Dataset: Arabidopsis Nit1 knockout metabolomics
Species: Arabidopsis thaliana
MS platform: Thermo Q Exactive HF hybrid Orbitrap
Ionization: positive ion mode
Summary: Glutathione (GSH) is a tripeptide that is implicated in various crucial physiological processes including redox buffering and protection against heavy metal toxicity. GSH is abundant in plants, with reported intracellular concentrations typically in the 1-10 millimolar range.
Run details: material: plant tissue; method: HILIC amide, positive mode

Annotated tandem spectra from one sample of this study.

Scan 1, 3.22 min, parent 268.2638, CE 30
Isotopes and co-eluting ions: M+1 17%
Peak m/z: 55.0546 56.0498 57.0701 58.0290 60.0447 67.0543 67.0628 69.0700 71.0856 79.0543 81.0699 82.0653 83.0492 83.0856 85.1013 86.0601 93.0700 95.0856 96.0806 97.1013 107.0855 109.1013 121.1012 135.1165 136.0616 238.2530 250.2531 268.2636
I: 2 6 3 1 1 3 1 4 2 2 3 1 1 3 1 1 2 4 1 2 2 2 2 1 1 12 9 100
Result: The ion is C17H34NO+. Confidence 1.00.
Annotated peaks: 55.0546: C4H7+; 56.0498: C3H6N+; 57.0701: C4H9+; 58.0290: C2H4NO+; 60.0447: C2H6NO+; 67.0543: C5H7+; 69.0700: C5H9+; 71.0856: C5H11+; 79.0543: C6H7+; 81.0699: C6H9+; 82.0653: C5H8N+; 83.0492: C5H7O+; 83.0856: C6H11+; 85.1013: C6H13+; 86.0601: C4H8NO+; 93.0700: C7H9+; 95.0856: C7H11+; 96.0806: C6H10N+; 97.1013: C7H13+; 107.0855: C8H11+; 109.1013: C8H13+; 121.1012: C9H13+; 135.1165: C10H15+; 238.2530: C16H32N+ loss of CH2O; 250.2531: C17H32N+ loss of H2O; 268.2636: precursor

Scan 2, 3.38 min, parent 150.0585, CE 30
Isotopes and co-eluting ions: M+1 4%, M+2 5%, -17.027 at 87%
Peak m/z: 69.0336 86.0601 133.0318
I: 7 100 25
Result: Ion C5H12NO2S+, likely [M+H]+ of C5H11NO2S; structure open. Confidence 0.96.
Possible structures for C5H11NO2S [M+H]+ (probability): 4-methylsulfinylbutanamide, CS(=O)CCCC(N)=O 11%; none of these 89%
Annotated peaks: 69.0336: C4H5O+ loss of CH7NOS; 86.0601: C4H8NO+ loss of CH4OS; 133.0318: C5H9O2S+ loss of NH3

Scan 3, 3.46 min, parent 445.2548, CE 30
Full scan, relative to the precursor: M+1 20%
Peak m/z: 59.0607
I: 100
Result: The ion is C21H37N2O8+. Another ion of the same compound would help confirm this. Confidence 0.90.
Annotated peaks: 59.0607: C2H7N2+

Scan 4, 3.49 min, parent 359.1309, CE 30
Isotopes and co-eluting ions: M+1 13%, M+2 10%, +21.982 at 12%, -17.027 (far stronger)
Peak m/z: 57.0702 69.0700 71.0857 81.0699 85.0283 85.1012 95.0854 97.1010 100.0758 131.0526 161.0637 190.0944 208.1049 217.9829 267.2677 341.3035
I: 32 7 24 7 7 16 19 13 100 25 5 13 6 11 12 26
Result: The ion is C12H27N2O6S2+. Another ion of the same compound would help confirm this. Confidence 0.96.
Annotated peaks: 57.0702: C4H9+; 69.0700: C5H9+; 71.0857: C5H11+; 81.0699: C6H9+; 85.0283: C4H5O2+; 85.1012: C6H13+; 95.0854: C7H11+; 97.1010: C7H13+; 100.0758: C5H10NO+; 131.0526: C6H11OS+; 161.0637: C7H13O2S+

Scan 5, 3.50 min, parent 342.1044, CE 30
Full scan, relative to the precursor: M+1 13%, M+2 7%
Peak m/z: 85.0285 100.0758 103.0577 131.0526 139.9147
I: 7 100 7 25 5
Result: Ion C12H24NO6S2+, likely [M+H]+ of C12H23NO6S2; structure open. Confidence 0.98.
Possible structures for C12H23NO6S2 [M+H]+ (probability): 4-(methylthio)butyldesulfoglucosinolate, CSCCCCC(=NO)SC1OC(CO)C(O)C(O)C1O 26%; none of these 74%
Annotated peaks: 85.0285: C4H5O2+; 100.0758: C5H10NO+; 103.0577: C5H11S+; 131.0526: C6H11OS+

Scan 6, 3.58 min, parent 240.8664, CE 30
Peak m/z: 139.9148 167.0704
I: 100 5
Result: No confident match or formula.

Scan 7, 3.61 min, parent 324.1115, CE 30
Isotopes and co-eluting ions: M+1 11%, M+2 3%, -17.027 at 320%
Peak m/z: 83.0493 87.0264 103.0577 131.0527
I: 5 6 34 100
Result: The ion is best explained as C12H22NO7S+.
Annotated peaks: 83.0493: C5H7O+; 87.0264: C4H7S+; 103.0577: C5H11S+; 131.0527: C6H11OS+

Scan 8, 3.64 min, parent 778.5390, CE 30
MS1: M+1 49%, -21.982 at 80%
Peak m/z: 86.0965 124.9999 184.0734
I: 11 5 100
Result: Lipid: PC 36:6 (C44H76NO8P, [M+H]+).
Annotated peaks: 86.0965: C5H12N+; 124.9999: C2H6O4P+; 184.0734: C5H15NO4P+

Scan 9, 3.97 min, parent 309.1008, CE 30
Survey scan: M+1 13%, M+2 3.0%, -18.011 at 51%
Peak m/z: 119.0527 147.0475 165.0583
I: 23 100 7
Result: Best ion formula, uncertain: C12H21O7S+. Another ion of the same compound would help confirm this. Confidence 0.65.
Annotated peaks: 119.0527: C5H11OS+; 147.0475: C6H11O2S+; 165.0583: C6H13O3S+

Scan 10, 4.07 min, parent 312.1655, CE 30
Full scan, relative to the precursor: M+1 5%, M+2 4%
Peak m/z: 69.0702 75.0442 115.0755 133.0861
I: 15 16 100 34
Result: The ion is C12H26NO8+. Confidence 1.00.
Annotated peaks: 69.0702: C5H9+; 75.0442: C3H7O2+; 115.0755: C6H11O2+; 133.0861: C6H13O3+

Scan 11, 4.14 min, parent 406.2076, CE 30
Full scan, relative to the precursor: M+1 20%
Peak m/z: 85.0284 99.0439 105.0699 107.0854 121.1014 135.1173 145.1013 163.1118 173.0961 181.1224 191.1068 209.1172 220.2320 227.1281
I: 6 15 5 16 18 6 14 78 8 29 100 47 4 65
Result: Ion C18H32NO9+, likely [M+NH4]+ of C18H28O9; structure open. Confidence 0.99.
Possible structures for C18H28O9 [M+NH4]+ (probability): 12:4+3O fatty acyl hexoside, O=C(O)CC1CCC(=O)C1CC=CCCOC1OC(CO)C(O)C(O)C1O 6%; CC=CC(CC1C(=O)CCC1CC(=O)O)OC1OC(CO)C(O)C(O)C1O 5%; none of these 89%
Annotated peaks: 85.0284: C4H5O2+; 99.0439: C5H7O2+; 105.0699: C8H9+; 107.0854: C8H11+; 121.1014: C9H13+; 135.1173: C10H15+; 145.1013: C11H13+; 163.1118: C11H15O+; 173.0961: C12H13O+; 181.1224: C11H17O2+; 191.1068: C12H15O2+; 209.1172: C12H17O3+; 227.1281: C12H19O4+

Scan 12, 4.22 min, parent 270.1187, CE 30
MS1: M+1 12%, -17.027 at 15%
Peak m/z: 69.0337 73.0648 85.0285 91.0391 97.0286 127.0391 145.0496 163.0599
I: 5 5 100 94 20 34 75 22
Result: Ion C9H20NO8+, likely [M+NH4]+ of C9H16O8; structure open. Confidence 0.99.
Annotated peaks: 69.0337: C4H5O+; 73.0648: C4H9O+; 85.0285: C4H5O2+; 91.0391: C3H7O3+; 97.0286: C5H5O2+; 127.0391: C6H7O3+; 145.0496: C6H9O4+; 163.0599: C6H11O5+

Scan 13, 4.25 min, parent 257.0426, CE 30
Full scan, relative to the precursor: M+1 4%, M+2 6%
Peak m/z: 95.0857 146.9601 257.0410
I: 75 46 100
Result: The ion is C9H14KO6+. Another ion of the same compound would help confirm this. Confidence 0.96.
Annotated peaks: 95.0857: C7H11+; 257.0410: precursor

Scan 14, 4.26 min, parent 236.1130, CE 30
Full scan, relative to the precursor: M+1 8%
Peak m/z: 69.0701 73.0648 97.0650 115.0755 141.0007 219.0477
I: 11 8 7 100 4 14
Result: Ion C9H18NO6+, likely [M+NH4]+ of C9H14O6; structure open. Confidence 0.76.
Annotated peaks: 69.0701: C5H9+; 73.0648: C4H9O+; 97.0650: C6H9O+; 115.0755: C6H11O2+

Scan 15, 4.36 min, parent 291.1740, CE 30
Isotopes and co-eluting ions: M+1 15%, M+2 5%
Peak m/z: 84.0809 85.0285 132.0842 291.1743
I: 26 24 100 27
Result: Ion C13H27N2O3S+, likely [M+H]+ of C13H26N2O3S; structure open. Confidence 0.98.
Annotated peaks: 84.0809: C5H10N+; 85.0285: C4H5O2+; 132.0842: C6H14NS+; 291.1743: precursor

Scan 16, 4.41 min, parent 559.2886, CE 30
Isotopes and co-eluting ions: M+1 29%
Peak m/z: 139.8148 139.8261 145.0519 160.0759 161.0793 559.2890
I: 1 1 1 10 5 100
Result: Not annotated.

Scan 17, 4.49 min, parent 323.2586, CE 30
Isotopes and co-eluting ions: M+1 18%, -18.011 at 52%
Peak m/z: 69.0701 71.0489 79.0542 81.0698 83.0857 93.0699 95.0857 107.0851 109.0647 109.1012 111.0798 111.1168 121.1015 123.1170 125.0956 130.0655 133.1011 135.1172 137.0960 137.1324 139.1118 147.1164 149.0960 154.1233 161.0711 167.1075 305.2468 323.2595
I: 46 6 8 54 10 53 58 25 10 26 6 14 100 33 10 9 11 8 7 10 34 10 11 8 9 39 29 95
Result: The ion is C20H35O3+. Confidence 1.00.
Annotated peaks: 69.0701: C5H9+; 71.0489: C4H7O+; 79.0542: C6H7+; 81.0698: C6H9+; 83.0857: C6H11+; 93.0699: C7H9+; 95.0857: C7H11+; 107.0851: C8H11+; 109.0647: C7H9O+; 109.1012: C8H13+; 111.0798: C7H11O+; 111.1168: C8H15+; 121.1015: C9H13+; 123.1170: C9H15+; 125.0956: C8H13O+; 133.1011: C10H13+; 135.1172: C10H15+; 137.0960: C9H13O+; 137.1324: C10H17+; 139.1118: C9H15O+; 147.1164: C11H15+; 149.0960: C10H13O+; 167.1075: C10H15O2+; 323.2595: precursor

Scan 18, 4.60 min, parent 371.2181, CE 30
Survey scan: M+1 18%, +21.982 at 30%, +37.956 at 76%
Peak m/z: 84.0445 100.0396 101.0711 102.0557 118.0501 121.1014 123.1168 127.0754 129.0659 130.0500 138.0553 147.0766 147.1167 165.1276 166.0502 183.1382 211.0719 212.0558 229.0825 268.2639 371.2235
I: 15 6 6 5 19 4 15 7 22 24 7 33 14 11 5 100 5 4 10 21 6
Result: Ion C18H31N2O6+, likely [M+H]+ of C18H30N2O6; structure open. Confidence 0.81.
Annotated peaks: 84.0445: C4H6NO+; 100.0396: C4H6NO2+; 101.0711: C4H9N2O+; 102.0557: C4H8NO2+; 118.0501: C4H8NO3+; 121.1014: C9H13+; 123.1168: C9H15+; 127.0754: C7H11O2+; 129.0659: C5H9N2O2+; 130.0500: C5H8NO3+; 138.0553: C7H8NO2+; 147.0766: C5H11N2O3+; 147.1167: C11H15+; 165.1276: C11H17O+; 166.0502: C8H8NO3+; 183.1382: C11H19O2+; 211.0719: C9H11N2O4+; 212.0558: C9H10NO5+; 229.0825: C9H13N2O5+

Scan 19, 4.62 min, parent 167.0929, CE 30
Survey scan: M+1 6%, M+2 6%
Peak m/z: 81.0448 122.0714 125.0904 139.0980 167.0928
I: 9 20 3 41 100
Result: The ion is C7H11N4O+. Confidence 1.00.
Annotated peaks: 81.0448: C4H5N2+ loss of C3H6N2O; 122.0714: C6H8N3+ loss of CH3NO; 139.0980: C6H11N4+ loss of CO; 167.0928: precursor

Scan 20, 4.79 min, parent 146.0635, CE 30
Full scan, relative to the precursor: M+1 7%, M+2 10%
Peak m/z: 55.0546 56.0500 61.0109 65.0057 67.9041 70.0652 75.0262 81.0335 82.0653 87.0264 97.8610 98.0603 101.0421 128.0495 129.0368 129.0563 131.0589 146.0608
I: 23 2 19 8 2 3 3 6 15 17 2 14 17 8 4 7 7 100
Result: No confident match or formula.

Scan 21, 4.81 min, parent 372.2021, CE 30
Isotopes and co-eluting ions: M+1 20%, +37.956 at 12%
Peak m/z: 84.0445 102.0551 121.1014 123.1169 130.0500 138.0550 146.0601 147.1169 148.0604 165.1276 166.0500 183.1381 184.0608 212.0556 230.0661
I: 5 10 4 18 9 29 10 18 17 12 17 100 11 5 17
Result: The ion is C18H30NO7+. Class: Carboxylic acids and derivatives. Confidence 0.95.
Annotated peaks: 84.0445: C4H6NO+; 102.0551: C4H8NO2+; 121.1014: C9H13+; 123.1169: C9H15+; 130.0500: C5H8NO3+; 138.0550: C7H8NO2+; 146.0601: C9H8NO+; 147.1169: C11H15+; 148.0604: C5H10NO4+; 165.1276: C11H17O+; 166.0500: C8H8NO3+; 183.1381: C11H19O2+; 184.0608: C8H10NO4+; 212.0556: C9H10NO5+; 230.0661: C9H12NO6+

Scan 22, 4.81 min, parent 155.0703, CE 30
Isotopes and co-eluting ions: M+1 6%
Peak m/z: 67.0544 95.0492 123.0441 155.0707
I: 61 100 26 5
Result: The ion is C8H11O3+. Confidence 1.00.
Annotated peaks: 67.0544: C5H7+ loss of C3H4O3; 95.0492: C6H7O+ loss of C2H4O2; 123.0441: C7H7O2+ loss of CH4O; 155.0707: precursor
